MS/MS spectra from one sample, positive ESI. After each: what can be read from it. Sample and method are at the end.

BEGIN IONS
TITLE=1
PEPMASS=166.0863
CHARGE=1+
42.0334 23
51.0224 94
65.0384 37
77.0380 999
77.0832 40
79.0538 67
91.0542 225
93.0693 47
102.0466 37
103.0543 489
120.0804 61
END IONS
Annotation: Losses: C2H5NO2 (glycine) to 91.0542. Diagnostic: 91.0542 benzyl/tropylium, 77.0380 phenyl. Neutral formula C9H11NO2 ([M+H]+); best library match Phenylalanine, SMILES NC(Cc1ccccc1)C(=O)O. RT 0.6 min.

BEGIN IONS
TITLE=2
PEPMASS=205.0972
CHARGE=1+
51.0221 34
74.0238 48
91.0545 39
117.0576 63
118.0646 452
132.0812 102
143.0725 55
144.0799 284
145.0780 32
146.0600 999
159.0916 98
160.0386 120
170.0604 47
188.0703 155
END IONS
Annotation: Main product ions: 188.0703 C11H10NO2+, 146.0600 C9H8NO+, 144.0799 C10H10N+, 118.0646 C8H8N+. Level 2: Tryptophan | C11H12N2O2 | [M+H]+ | NC(Cc1c[nH]c2ccccc12)C(=O)O. Compound class: Organoheterocyclic compounds / Indoles and derivatives. RT 0.8 min.

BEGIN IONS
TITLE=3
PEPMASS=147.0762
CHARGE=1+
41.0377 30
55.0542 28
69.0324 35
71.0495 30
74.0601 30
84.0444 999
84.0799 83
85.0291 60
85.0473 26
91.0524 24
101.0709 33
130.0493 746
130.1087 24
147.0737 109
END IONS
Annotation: Glutamine, C5H10N2O3, [M+H]+, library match (level 2). SMILES N=C(O)CCC(N)C(=O)O. RT 0.8 min.

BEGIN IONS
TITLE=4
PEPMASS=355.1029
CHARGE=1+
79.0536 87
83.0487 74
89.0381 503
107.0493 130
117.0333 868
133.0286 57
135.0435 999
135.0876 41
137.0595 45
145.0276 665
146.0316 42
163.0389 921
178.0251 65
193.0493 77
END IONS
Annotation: Chlorogenic Acid, C16H18O9, [M+H]+, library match (level 2). SMILES O=C(C=Cc1ccc(O)c(O)c1)OC1CC(O)(C(=O)O)CC(O)C1O Could also be Cryptochlorogenic acid (O=C(C=Cc1ccc(O)c(O)c1)OC1C(O)CC(O)(C(=O)O)CC1O). Compound class: Organooxygen compounds. RT 1.0 min.

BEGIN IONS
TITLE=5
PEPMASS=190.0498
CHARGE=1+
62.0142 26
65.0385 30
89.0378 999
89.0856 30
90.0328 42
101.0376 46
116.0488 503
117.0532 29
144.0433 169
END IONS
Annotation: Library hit: Kynurenic acid; C10H7NO3; [M+H]+; O=C(O)c1cc(=O)c2ccccc2[nH]1. Compound class: Quinolines and derivatives. RT 1.3 min.

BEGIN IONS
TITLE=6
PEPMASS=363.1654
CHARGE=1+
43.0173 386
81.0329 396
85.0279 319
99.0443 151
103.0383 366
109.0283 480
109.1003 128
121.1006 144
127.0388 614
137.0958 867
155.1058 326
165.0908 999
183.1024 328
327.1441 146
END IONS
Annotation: Fragments: 165.0908 C10H13O2+, 137.0958 C9H13O+, 127.0388 C6H7O3+, 109.0283 C6H5O2+, 81.0329 C5H5O+, 43.0173 C2H3O+. Ion C16H27O9+, likely [M+H]+ of C16H26O9; structure open. RT 1.4 min.

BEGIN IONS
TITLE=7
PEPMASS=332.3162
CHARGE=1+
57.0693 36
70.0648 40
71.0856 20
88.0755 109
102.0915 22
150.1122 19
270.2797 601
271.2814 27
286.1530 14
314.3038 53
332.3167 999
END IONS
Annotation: Ion C19H42NO3+, likely [M+H]+ of C19H41NO3; structure open. Likely class: Organonitrogen compounds. RT 1.6 min.
Structure candidates for C19H41NO3 [M+H]+, most likely first: CCCCCCCCCCCCCN(CCO)CCOCCO (in silico): 20%; none of these: 80%

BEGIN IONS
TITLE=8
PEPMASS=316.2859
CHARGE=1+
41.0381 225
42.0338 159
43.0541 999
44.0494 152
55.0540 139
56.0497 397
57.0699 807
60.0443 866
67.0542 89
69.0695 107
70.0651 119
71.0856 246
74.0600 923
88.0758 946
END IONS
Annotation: Assigned ions: 88.0758 C4H10NO+, 74.0600 C3H8NO+, 60.0443 C2H6NO+, 57.0699 C4H9+, 56.0497 C3H6N+, 43.0541 C3H7+. Ion C18H38NO3+, likely [M+H]+ of C18H37NO3; structure open. RT 1.7 min.

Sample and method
Organism or sample type: Thapsia garganica
Preparation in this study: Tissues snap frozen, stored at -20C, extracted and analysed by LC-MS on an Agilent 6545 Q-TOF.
Dataset: Thapsia Chemical Defense
Keywords: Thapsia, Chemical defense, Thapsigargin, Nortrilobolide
